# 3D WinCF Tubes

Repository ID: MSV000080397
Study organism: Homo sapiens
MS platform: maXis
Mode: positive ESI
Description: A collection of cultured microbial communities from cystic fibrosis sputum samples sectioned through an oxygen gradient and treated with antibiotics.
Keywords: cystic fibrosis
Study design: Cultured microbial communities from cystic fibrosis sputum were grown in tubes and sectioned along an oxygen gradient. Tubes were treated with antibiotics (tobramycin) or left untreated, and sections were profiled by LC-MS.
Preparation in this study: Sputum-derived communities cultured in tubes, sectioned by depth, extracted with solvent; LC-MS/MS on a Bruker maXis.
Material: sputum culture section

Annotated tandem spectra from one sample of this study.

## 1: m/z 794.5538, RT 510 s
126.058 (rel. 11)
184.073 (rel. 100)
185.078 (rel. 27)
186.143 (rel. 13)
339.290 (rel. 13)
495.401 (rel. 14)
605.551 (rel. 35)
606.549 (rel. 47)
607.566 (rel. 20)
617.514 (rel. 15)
No annotation.

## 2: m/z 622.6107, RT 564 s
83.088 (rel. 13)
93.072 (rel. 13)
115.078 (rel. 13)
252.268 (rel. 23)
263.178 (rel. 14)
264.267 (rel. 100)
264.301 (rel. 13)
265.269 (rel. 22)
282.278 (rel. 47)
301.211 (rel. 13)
Fragments are those of a ceramide. Mass fits Cer 18:1;O2/22:0, C40H79NO3, as [M+H]+.

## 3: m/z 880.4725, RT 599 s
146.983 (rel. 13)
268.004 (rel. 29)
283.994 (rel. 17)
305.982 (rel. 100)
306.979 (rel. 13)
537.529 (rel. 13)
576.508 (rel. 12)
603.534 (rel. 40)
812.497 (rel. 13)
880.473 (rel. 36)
Unknown.

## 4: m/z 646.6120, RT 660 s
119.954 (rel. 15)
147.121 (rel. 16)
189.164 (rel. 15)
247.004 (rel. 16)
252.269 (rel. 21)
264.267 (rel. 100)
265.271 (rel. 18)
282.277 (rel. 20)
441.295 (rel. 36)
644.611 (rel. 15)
Lipid: Cer 18:1;O2/24:2 (C42H79NO3, [M+H]+).

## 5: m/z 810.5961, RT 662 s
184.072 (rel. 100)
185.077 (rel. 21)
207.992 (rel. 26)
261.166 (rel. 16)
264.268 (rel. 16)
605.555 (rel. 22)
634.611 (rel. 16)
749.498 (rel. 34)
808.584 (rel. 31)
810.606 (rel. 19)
PC 38:4, C46H84NO8P, [M+H]+; phosphatidylcholine by its class-specific fragments.

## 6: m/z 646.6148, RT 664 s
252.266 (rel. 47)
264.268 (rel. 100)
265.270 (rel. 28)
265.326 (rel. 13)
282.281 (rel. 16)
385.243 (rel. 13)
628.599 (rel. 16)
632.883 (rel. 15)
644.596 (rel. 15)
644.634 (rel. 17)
Fragments are those of a ceramide. Mass fits Cer 18:1;O2/24:2, C42H79NO3, as [M+H]+.

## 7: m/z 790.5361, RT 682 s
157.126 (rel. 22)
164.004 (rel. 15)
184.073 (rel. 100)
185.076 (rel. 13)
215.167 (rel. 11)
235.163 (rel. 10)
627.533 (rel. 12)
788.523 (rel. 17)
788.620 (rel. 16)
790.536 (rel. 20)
Ion formula probably C45H77NO8P+. (p = 0.75)

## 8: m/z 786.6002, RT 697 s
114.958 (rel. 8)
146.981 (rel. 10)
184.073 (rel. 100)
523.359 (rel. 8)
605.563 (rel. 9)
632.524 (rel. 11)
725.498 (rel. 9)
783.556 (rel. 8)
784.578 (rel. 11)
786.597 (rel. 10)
Ion formula C44H85NO8P+; adduct and structure open. Likely class: Glycerophospholipids. (p = 0.97)

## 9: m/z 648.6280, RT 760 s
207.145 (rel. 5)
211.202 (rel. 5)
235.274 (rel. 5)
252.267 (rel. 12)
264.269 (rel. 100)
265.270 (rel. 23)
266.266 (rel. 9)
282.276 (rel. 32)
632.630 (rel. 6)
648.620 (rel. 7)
Fragment formulas: 282.276 C18H36NO+, 264.269 C18H34N+, 252.267 C17H34N+. Head-group and chain ions give ceramide: Cer 18:1;O2/24:1, C42H81NO3, [M+H]+.

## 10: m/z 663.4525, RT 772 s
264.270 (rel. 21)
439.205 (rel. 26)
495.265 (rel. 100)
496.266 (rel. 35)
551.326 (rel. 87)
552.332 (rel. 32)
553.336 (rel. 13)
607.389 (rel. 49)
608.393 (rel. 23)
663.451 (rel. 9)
Losses: C4H8 (butene) to 607.389. [M+H]+ of C42H63O4P. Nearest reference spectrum Tris(2,4-di-tert-butylphenyl)phosphate, CC(C)(C)c1ccc(OP(=O)(Oc2ccc(C(C)(C)C)cc2C(C)(C)C)Oc2ccc(C(C)(C)C)cc2C(C)(C)C)c(C(C)(C)C)c1; the fit is partial, so an isomer is as likely.

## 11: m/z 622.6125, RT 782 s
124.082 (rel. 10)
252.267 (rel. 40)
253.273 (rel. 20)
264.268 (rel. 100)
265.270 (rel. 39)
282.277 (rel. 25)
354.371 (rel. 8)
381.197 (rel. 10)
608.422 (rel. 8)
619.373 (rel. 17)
[M+H]+ of Cer 18:1;O2/22:0, C40H79NO3 (rule-based lipid annotation). Double-bond positions are not determined.

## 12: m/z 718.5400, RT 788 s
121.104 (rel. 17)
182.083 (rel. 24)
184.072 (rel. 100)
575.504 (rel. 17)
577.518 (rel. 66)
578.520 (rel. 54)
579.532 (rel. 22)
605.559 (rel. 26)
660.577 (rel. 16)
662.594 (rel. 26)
Peaks explained: 578.520 C33H73NO4P+, 577.518 C37H69O4+. Ion formula C39H77NO8P+; adduct and structure open. (p = 0.95)

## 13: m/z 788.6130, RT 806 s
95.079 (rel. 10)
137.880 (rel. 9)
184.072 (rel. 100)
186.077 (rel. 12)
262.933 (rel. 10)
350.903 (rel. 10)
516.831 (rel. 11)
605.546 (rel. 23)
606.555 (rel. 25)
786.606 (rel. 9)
[M+H]+ of PC 36:1, C44H86NO8P (rule-based lipid annotation).

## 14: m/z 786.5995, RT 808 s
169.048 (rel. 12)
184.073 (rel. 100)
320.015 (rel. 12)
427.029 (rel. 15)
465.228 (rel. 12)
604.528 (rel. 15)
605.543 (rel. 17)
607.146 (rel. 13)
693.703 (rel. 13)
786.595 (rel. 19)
Fragments: 604.528 C38H70NO4+, 169.048 C8H9O4+. PC 36:2, C44H84NO8P, [M+H]+; phosphatidylcholine by its class-specific fragments.
